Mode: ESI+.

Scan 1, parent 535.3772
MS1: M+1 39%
81.0702 : 44 (C6H9+)
95.0858 : 71 (C7H11+)
107.0859 : 41 (C8H11+)
109.1013 : 65 (C8H13+)
121.1014 : 52 (C9H13+)
135.1165 : 50 (C10H15+)
147.1166 : 54 (C11H15+)
149.1320 : 54 (C11H17+)
161.1321 : 49 (C12H17+)
197.0804 : 999 (C10H13O4+)
203.1790 : 38
215.1797 : 41 (C16H23+)
237.1113 : 50
535.3767 : 306 (C35H51O4+ (precursor))
Result: Ion formula probably C35H51O4+. Estimated probability 0.69. RT 14.5 min. CE 25.

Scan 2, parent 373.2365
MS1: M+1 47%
95.0858 : 83 (C7H11+)
109.1016 : 86 (C8H13+)
163.1474 : 68
181.0865 : 71 (C10H13O3+)
183.0655 : 66 (C9H11O4+)
197.0805 : 999 (C10H13O4+)
228.1105 : 70
231.1019 : 75 (C14H15O3+)
237.1133 : 117 (C13H17O4+)
323.2007 : 88 (C22H27O2+)
327.2309 : 113 (C22H31O2+)
341.2104 : 231 (C22H29O3+)
355.2238 : 177
373.2349 : 330 (C23H33O4+ (precursor))
Result: Ion formula C23H33O4+; adduct and structure open. Estimated probability 0.98. RT 14.6 min. CE 25.

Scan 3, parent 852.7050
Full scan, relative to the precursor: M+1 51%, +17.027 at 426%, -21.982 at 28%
81.0702 : 521 (C6H9+)
95.0858 : 503 (C7H11+)
97.1013 : 209 (C7H13+)
109.1012 : 261 (C8H13+)
121.1007 : 312 (C9H13+)
337.2727 : 308 (C21H37O3+)
507.4396 : 211 (C32H59O4+)
531.4392 : 699 (C34H59O4+)
551.5015 : 547
555.4401 : 312 (C36H59O4+)
578.5189 : 263
579.5313 : 999
599.5016 : 219 (C39H67O4+)
623.5022 : 408 (C41H67O4+)
Result: Lipid: TG 51:7 (C54H90O6, [M+NH4]+). RT 15.0 min. CE 25.

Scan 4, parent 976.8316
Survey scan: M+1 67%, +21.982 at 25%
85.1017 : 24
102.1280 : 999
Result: Ion formula C63H110NO6+; adduct and structure open. Likely class: Glycerolipids. Estimated probability 0.91. RT 15.1 min. CE 25.

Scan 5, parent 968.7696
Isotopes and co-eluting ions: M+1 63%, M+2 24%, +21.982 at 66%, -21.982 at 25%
79.0547 : 416 (C6H7+)
81.0704 : 999 (C6H9+)
88.1124 : 473
91.0544 : 570 (C7H7+)
93.0703 : 585 (C7H9+)
95.0861 : 698 (C7H11+)
102.1281 : 597
105.0702 : 425 (C8H9+)
107.0859 : 436 (C8H11+)
119.0857 : 418 (C9H11+)
131.0856 : 481 (C10H11+)
133.1010 : 431 (C10H13+)
622.4904 : 531
623.4953 : 840
Result: Ion formula C63H102NO6+; adduct and structure open. Likely class: Glycerolipids. Estimated probability 0.99. RT 14.8 min. CE 25.

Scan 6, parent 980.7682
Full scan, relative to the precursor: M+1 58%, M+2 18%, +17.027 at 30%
79.0547 : 283 (C6H7+)
81.0703 : 478 (C6H9+)
91.0545 : 399 (C7H7+)
93.0702 : 324 (C7H9+)
95.0858 : 446 (C7H11+)
105.0700 : 279 (C8H9+)
117.0699 : 273 (C9H9+)
119.0856 : 310 (C9H11+)
131.0853 : 344 (C10H11+)
133.1010 : 267 (C10H13+)
337.2727 : 349 (C21H37O3+)
635.5024 : 999 (C42H67O4+)
647.5027 : 680 (C43H67O4+)
683.5038 : 280 (C46H67O4+)
Result: Ion formula C64H102NO6+; adduct and structure open. Likely class: Glycerolipids. Estimated probability 1.00. RT 15.1 min. CE 25.

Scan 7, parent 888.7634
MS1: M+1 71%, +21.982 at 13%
81.0703 : 84 (C6H9+)
83.0859 : 41 (C6H11+)
95.0858 : 100 (C7H11+)
109.1013 : 59 (C8H13+)
123.1168 : 43 (C9H15+)
239.2365 : 42 (C16H31O+)
263.2362 : 48 (C18H31O+)
313.2728 : 188 (C19H37O3+)
337.2726 : 139
355.2838 : 48 (C21H39O4+)
379.2829 : 63
573.4863 : 132 (C37H65O4+)
575.5021 : 999 (C37H67O4+)
601.5186 : 105 (C39H69O4+)
Result: Likely formula C55H98O7 ([M+NH4]+, ion C55H102NO7+). Likely class: Glycerolipids. Estimated probability 0.93. RT 15.2 min. CE 25.

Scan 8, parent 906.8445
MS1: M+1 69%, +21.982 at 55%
81.0703 : 258 (C6H9+)
83.0859 : 211 (C6H11+)
95.0859 : 307 (C7H11+)
97.1014 : 217 (C7H13+)
109.1010 : 236 (C8H13+)
261.2223 : 133 (C18H29O+)
577.5182 : 580 (C37H69O4+)
579.5275 : 193
599.5025 : 164
604.5369 : 159
605.5497 : 999 (C39H73O4+)
607.5649 : 645 (C39H75O4+)
615.4968 : 140
633.5797 : 156 (C41H77O4+)
Result: Ion formula C57H112NO6+; adduct and structure open. Likely class: Glycerolipids. Estimated probability 1.00. RT 14.7 min. CE 25.

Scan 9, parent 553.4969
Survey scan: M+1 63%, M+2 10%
81.0702 : 121 (C6H9+)
93.0702 : 129 (C7H9+)
95.0858 : 178 (C7H11+)
107.0856 : 89 (C8H11+)
109.1014 : 61 (C8H13+)
119.0856 : 94 (C9H11+)
145.1009 : 66 (C11H13+)
175.1478 : 82 (C13H19+)
187.1480 : 69 (C14H19+)
189.1635 : 65 (C14H21+)
199.1478 : 66 (C15H19+)
201.1632 : 76 (C15H21+)
213.1634 : 136 (C16H21+)
269.2255 : 999 (C20H29+)
Result: Ion formula C38H65O2+; adduct and structure open. Estimated probability 0.94. RT 14.7 min. CE 25.

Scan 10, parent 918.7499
81.0702 : 481 (C6H9+)
95.0857 : 543 (C7H11+)
102.0771 : 373
261.2210 : 731 (C18H29O+)
319.2230 : 368
573.4870 : 813
575.4994 : 420 (C35H68NaO4+)
577.5180 : 744
599.5018 : 999
600.5077 : 391
601.5101 : 444 (C38H67NO4+•)
621.4806 : 360
622.4890 : 678
638.4837 : 686
Result: Ion formula C57H101NNaO6+; adduct and structure open. This ion alone may not settle the call. Estimated probability 0.90. RT 14.6 min. CE 25.

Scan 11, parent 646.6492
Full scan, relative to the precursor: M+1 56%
252.2679 : 103 (C17H34N+)
264.2678 : 999 (C18H34N+)
278.2836 : 40 (C19H36N+)
282.2783 : 158 (C18H36NO+)
382.4032 : 23
628.6385 : 37
646.6486 : 102 (C43H84NO2+ (precursor))
Result: Cer 18:1;O2/25:0, C43H85NO3, [M+H-H2O]+; ceramide by its class-specific fragments. Double-bond positions are not determined. RT 14.8 min. CE 25.

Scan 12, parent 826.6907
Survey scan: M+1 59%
81.0702 : 273 (C6H9+)
93.0702 : 111 (C7H9+)
95.0859 : 253 (C7H11+)
107.0855 : 97 (C8H11+)
109.1012 : 158 (C8H13+)
121.1013 : 112 (C9H13+)
123.1168 : 98 (C9H15+)
263.2368 : 105 (C18H31O+)
337.2719 : 156
505.4228 : 117
529.4235 : 858 (C34H57O4+)
531.4386 : 172
597.4867 : 180 (C39H65O4+)
599.5021 : 999 (C39H67O4+)
Result: Lipid: TG 49:6 (C52H88O6, [M+NH4]+). Only the total of carbons and double bonds is known. RT 14.7 min. CE 25.

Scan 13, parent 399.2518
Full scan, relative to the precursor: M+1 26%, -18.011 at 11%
81.0705 : 64 (C6H9+)
95.0856 : 73 (C7H11+)
107.0857 : 69 (C8H11+)
149.1320 : 101 (C11H17+)
181.0852 : 94 (C10H13O3+)
189.1633 : 66 (C14H21+)
197.0804 : 999 (C10H13O4+)
215.1787 : 65
237.1111 : 72
349.2169 : 62 (C24H29O2+)
353.2476 : 77 (C24H33O2+)
367.2252 : 185
381.2413 : 115 (C25H33O3+)
399.2519 : 422 (C25H35O4+ (precursor))
Result: Ion formula C25H35O4+; adduct and structure open. Estimated probability 0.98. RT 14.6 min. CE 25.

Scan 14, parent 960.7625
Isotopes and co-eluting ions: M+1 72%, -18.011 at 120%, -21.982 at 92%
81.0703 : 164 (C6H9+)
88.1124 : 101
93.0700 : 69 (C7H9+)
95.0857 : 166 (C7H11+)
102.1278 : 146
109.1013 : 85 (C8H13+)
119.0855 : 54 (C9H11+)
121.1008 : 70 (C9H13+)
123.1166 : 71 (C9H15+)
263.2367 : 72 (C18H31O+)
337.2717 : 78
599.5024 : 999 (C39H67O4+)
649.5073 : 67
663.4945 : 60
Result: Ion formula probably C61H102NO7+. Estimated probability 0.84. RT 14.5 min. CE 25.

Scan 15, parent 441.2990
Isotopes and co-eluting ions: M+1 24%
81.0701 : 54 (C6H9+)
95.0858 : 82 (C7H11+)
109.1012 : 74 (C8H13+)
121.1010 : 45 (C9H13+)
123.1168 : 50 (C9H15+)
149.1325 : 47 (C11H17+)
181.0859 : 60 (C10H13O3+)
183.0646 : 48 (C9H11O4+)
189.1634 : 50 (C14H21+)
197.0804 : 999 (C10H13O4+)
231.2107 : 49 (C17H27+)
409.2729 : 58 (C27H37O3+)
423.2875 : 69
441.2982 : 280 (C28H41O4+ (precursor))
Result: Ion formula probably C28H41O4+. Estimated probability 0.89. RT 14.6 min. CE 25.

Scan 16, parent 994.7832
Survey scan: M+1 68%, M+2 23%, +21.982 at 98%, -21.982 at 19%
79.0546 : 77 (C6H7+)
81.0702 : 94 (C6H9+)
91.0544 : 98 (C7H7+)
93.0701 : 103 (C7H9+)
95.0858 : 83 (C7H11+)
102.1278 : 999
117.0699 : 57 (C9H9+)
119.0854 : 58 (C9H11+)
121.1013 : 60 (C9H13+)
131.0851 : 69 (C10H11+)
145.1009 : 55 (C11H13+)
184.0728 : 72
648.5040 : 87
649.5104 : 109 (C42H67NO4+•)
Result: Ion formula C65H104NO6+; adduct and structure open. Likely class: Glycerolipids. Estimated probability 0.93. RT 15.0 min. CE 25.

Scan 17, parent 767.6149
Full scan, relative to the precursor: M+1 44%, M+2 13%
81.0702 : 15 (C6H9+)
83.0857 : 10 (C6H11+)
95.0859 : 22 (C7H11+)
102.1277 : 27
109.1011 : 12 (C8H13+)
135.1165 : 15 (C10H15+)
465.3914 : 31 (C27H54NaO4+)
487.3740 : 44
489.3928 : 49
511.3738 : 78
575.5023 : 52
597.4848 : 90 (C37H66NaO4+)
626.5189 : 40
767.6140 : 999 (C47H84NaO6+ (precursor))
Result: Ion formula probably C47H84NaO6+. RT 14.7 min. CE 25.

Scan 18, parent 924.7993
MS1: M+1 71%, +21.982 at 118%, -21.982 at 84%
81.0703 : 38
85.1014 : 42 (C6H13+)
95.0858 : 39
102.1279 : 999
109.1012 : 24
119.0855 : 21
575.5023 : 28
577.5167 : 25
579.5295 : 27
599.4983 : 21
603.5336 : 39
625.5157 : 38
627.5353 : 37
651.5341 : 42 (C43H71O4+)
Result: Ion formula C59H106NO6+; adduct and structure open. Likely class: Glycerolipids. Estimated probability 0.97. RT 14.9 min. CE 25.

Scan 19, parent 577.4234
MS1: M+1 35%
81.0703 : 58 (C6H9+)
95.0857 : 86 (C7H11+)
109.1013 : 72 (C8H13+)
121.1010 : 54 (C9H13+)
123.1167 : 42 (C9H15+)
135.1166 : 53 (C10H15+)
149.1322 : 68 (C11H17+)
163.1477 : 42 (C12H19+)
175.1476 : 37
177.1636 : 38
197.0804 : 999 (C10H13O4+)
217.1940 : 33
237.1112 : 44
577.4212 : 269 (C38H57O4+ (precursor))
Result: Ion formula C38H57O4+; adduct and structure open. Likely class: Prenol lipids. Estimated probability 0.96. RT 14.6 min. CE 25.

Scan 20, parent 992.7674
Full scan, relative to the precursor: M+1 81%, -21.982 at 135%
79.0546 : 160 (C6H7+)
81.0702 : 243 (C6H9+)
91.0545 : 209 (C7H7+)
93.0701 : 194 (C7H9+)
95.0857 : 213 (C7H11+)
105.0699 : 127 (C8H9+)
107.0856 : 115 (C8H11+)
109.1012 : 117 (C8H13+)
119.0854 : 142 (C9H11+)
121.1011 : 113 (C9H13+)
131.0853 : 156 (C10H11+)
133.1008 : 124 (C10H13+)
647.5016 : 999 (C43H67O4+)
695.5019 : 121 (C47H67O4+)
Result: Likely formula C65H98O6 ([M+NH4]+, ion C65H102NO6+). Likely class: Glycerolipids. Estimated probability 1.00. RT 15.1 min. CE 25.

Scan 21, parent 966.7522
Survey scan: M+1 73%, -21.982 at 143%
79.0546 : 502 (C6H7+)
81.0703 : 687 (C6H9+)
91.0545 : 616 (C7H7+)
93.0701 : 675 (C7H9+)
95.0858 : 656 (C7H11+)
105.0700 : 434 (C8H9+)
107.0856 : 465 (C8H11+)
119.0855 : 599 (C9H11+)
121.1010 : 512 (C9H13+)
131.0853 : 562 (C10H11+)
133.1010 : 496 (C10H13+)
621.4866 : 999
645.4863 : 661
647.5019 : 585
Result: Ion formula C61H101NNaO6+; adduct and structure open. This ion alone may not settle the call. Estimated probability 0.94. RT 15.0 min. CE 25.

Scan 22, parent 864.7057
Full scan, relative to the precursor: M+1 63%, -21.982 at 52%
81.0703 : 650 (C6H9+)
93.0701 : 355 (C7H9+)
95.0858 : 577 (C7H11+)
107.0856 : 287 (C8H11+)
109.1013 : 287 (C8H13+)
121.1010 : 378 (C9H13+)
123.1168 : 295 (C9H15+)
337.2726 : 702
543.4390 : 437
567.4391 : 863 (C37H59O4+)
569.4548 : 431 (C37H61O4+)
597.4869 : 705 (C39H65O4+)
599.5021 : 999 (C39H67O4+)
623.5018 : 321 (C41H67O4+)
Result: [M+NH4]+ of TG 52:8, C55H90O6 (rule-based lipid annotation). Only the total of carbons and double bonds is known. RT 14.7 min. CE 25.

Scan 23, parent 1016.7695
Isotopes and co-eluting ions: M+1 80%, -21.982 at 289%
79.0547 : 503 (C6H7+)
81.0703 : 457 (C6H9+)
91.0546 : 791 (C7H7+)
93.0702 : 555 (C7H9+)
95.0858 : 425 (C7H11+)
105.0700 : 509 (C8H9+)
117.0699 : 437 (C9H9+)
119.0855 : 609 (C9H11+)
131.0854 : 526 (C10H11+)
133.1010 : 495 (C10H13+)
203.1790 : 436 (C15H23+)
385.2727 : 573 (C25H37O3+)
671.5026 : 999 (C45H67O4+)
695.5024 : 692 (C47H67O4+)
Result: Likely formula C67H98O6 ([M+NH4]+, ion C67H102NO6+). Likely class: Glycerolipids. Estimated probability 0.98. RT 14.9 min. CE 25.

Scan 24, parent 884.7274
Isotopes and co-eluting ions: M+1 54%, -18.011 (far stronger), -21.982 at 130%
81.0702 : 93 (C6H9+)
83.0860 : 41 (C6H11+)
88.1124 : 304 (C5H14N+)
95.0858 : 124 (C7H11+)
107.0854 : 35
109.1011 : 64 (C8H13+)
123.1164 : 40
197.0801 : 74
239.2359 : 38
263.2365 : 39
548.3984 : 63
573.4863 : 173
575.5018 : 999
599.5010 : 42 (C37H68NaO4+)
Result: Ion formula C53H99NNaO7+; adduct and structure open. This ion alone may not settle the call. Estimated probability 0.96. RT 15.0 min. CE 25.

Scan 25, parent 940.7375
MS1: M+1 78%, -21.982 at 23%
79.0547 : 381 (C6H7+)
81.0703 : 567 (C6H9+)
91.0545 : 497 (C7H7+)
93.0702 : 533 (C7H9+)
95.0858 : 562 (C7H11+)
105.0701 : 359 (C8H9+)
107.0857 : 376 (C8H11+)
119.0855 : 455 (C9H11+)
121.1011 : 424 (C9H13+)
133.1010 : 349 (C10H13+)
161.1321 : 403 (C12H17+)
337.2724 : 378
595.4714 : 999 (C39H63O4+)
647.5034 : 455 (C43H67O4+)
Result: Lipid: TG 58:12 (C61H94O6, [M+NH4]+). Only the total of carbons and double bonds is known. RT 14.7 min. CE 25.

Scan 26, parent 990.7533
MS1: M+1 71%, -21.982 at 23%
79.0547 : 348 (C6H7+)
81.0703 : 376 (C6H9+)
91.0546 : 483 (C7H7+)
93.0702 : 503 (C7H9+)
95.0858 : 342 (C7H11+)
105.0701 : 304 (C8H9+)
107.0857 : 316 (C8H11+)
117.0699 : 245 (C9H9+)
119.0854 : 323 (C9H11+)
121.1012 : 277 (C9H13+)
131.0853 : 365 (C10H11+)
133.1010 : 247 (C10H13+)
385.2727 : 251 (C25H37O3+)
645.4870 : 999 (C43H65O4+)
Result: Ion formula C65H100NO6+; adduct and structure open. Likely class: Glycerolipids. Estimated probability 0.99. RT 14.7 min. CE 25.

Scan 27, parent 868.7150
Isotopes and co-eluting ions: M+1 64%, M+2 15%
81.0702 : 452 (C6H9+)
95.0859 : 559 (C7H11+)
109.1017 : 486 (C8H13+)
123.1170 : 439 (C9H15+)
161.1315 : 314
184.0733 : 647 (C5H15NO4P+)
197.0810 : 999 (C10H13O4+)
263.2345 : 235
301.2115 : 332
519.2445 : 230
523.4688 : 281
571.4689 : 250
573.4811 : 259
618.4684 : 247
Result: Level 4: C51H99NO7P+. RT 14.5 min. CE 25.

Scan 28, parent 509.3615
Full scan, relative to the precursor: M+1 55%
81.0703 : 36
95.0857 : 77 (C7H11+)
109.1013 : 67 (C8H13+)
121.1011 : 46 (C9H13+)
123.1166 : 37
135.1166 : 56 (C10H15+)
149.1322 : 78 (C11H17+)
163.1473 : 39
177.1636 : 54 (C13H21+)
181.0855 : 41 (C10H13O3+)
189.1631 : 43 (C14H21+)
197.0804 : 999 (C10H13O4+)
237.1117 : 55 (C13H17O4+)
509.3609 : 271 (C33H49O4+ (precursor))
Result: Ion formula probably C33H49O4+. Estimated probability 0.59. RT 14.6 min. CE 25.

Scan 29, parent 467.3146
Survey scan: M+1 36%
95.0857 : 73 (C7H11+)
107.0856 : 47 (C8H11+)
109.1012 : 70 (C8H13+)
121.1012 : 47 (C9H13+)
135.1165 : 54 (C10H15+)
149.1319 : 59 (C11H17+)
161.1322 : 49 (C12H17+)
181.0858 : 58 (C10H13O3+)
197.0804 : 999 (C10H13O4+)
215.1787 : 49
217.1943 : 48
237.1117 : 71 (C13H17O4+)
435.2881 : 48 (C29H39O3+)
467.3144 : 294 (C30H43O4+ (precursor))
Result: Ion formula C30H43O4+; adduct and structure open. Estimated probability 0.90. RT 14.6 min. CE 25.

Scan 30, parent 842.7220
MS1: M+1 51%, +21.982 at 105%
81.0703 : 560 (C6H9+)
95.0859 : 420 (C7H11+)
109.1014 : 283 (C8H13+)
121.1011 : 293 (C9H13+)
123.1170 : 255 (C9H15+)
544.4433 : 580
545.4465 : 617 (C34H59NO4+•)
546.4601 : 375
547.4614 : 459 (C34H61NO4+•)
571.4687 : 379
572.4724 : 859
573.4768 : 999 (C36H63NO4+•)
598.4893 : 268
599.4937 : 411 (C38H65NO4+•)
Result: Ion formula C53H96NO6+; adduct and structure open. Likely class: Glycerolipids. Estimated probability 0.90. RT 14.8 min. CE 25.

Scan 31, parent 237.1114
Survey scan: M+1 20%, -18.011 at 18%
131.0855 : 42 (C10H11+)
149.0956 : 31 (C10H13O+)
173.0591 : 40 (C11H9O2+)
177.0903 : 55 (C11H13O2+)
180.0779 : 19
187.0753 : 27 (C12H11O2+)
195.1007 : 56
204.0777 : 29
205.0854 : 464 (C12H13O3+)
206.0935 : 20
219.1004 : 20
219.2099 : 28
222.0884 : 50 (C12H14O4+•)
237.1114 : 999 (C13H17O4+ (precursor))
Result: Ion formula C13H17O4+; adduct and structure open. Likely class: Benzopyrans. Estimated probability 1.00. RT 14.6 min. CE 25.

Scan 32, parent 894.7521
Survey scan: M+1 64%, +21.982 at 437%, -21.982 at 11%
81.0703 : 531 (C6H9+)
93.0703 : 289 (C7H9+)
95.0861 : 345 (C7H11+)
109.1014 : 264 (C8H13+)
121.1008 : 230 (C9H13+)
145.1012 : 209 (C11H13+)
301.2247 : 429
545.4715 : 220 (C39H61O+)
575.5071 : 269 (C40H65NO+•)
597.4828 : 585
598.4880 : 437
599.4932 : 999 (C38H65NO4+•)
600.5070 : 896
872.2791 : 196
Result: Ion formula C57H100NO6+; adduct and structure open. Likely class: Glycerolipids. Estimated probability 1.00. RT 15.0 min. CE 25.

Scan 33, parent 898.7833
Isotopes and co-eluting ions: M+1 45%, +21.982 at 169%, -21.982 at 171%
81.0702 : 185 (C6H9+)
93.0701 : 82 (C7H9+)
95.0858 : 237 (C7H11+)
102.1279 : 626 (C6H16N+)
109.1012 : 126 (C8H13+)
121.1013 : 105 (C9H13+)
123.1168 : 85 (C9H15+)
135.1169 : 96 (C10H15+)
263.2364 : 99 (C18H31O+)
577.5166 : 109 (C35H70NaO4+)
599.5018 : 588 (C37H68NaO4+)
601.5175 : 999
616.5027 : 96
620.4722 : 150
Result: Ion formula C55H105NNaO6+; adduct and structure open. This ion alone may not settle the call. Estimated probability 0.97. RT 15.0 min. CE 25.

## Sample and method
Source: Mus musculus
Instrument: Thermo Q Exactive Plus Orbitrap
Study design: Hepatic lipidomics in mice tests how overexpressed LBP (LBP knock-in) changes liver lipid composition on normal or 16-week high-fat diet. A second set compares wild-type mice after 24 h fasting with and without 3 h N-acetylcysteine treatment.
Material: liver
Treatment: 24 h fasting, no NAC
Method: positive mode, reversed phase C18
Genotype: wild type
Sample: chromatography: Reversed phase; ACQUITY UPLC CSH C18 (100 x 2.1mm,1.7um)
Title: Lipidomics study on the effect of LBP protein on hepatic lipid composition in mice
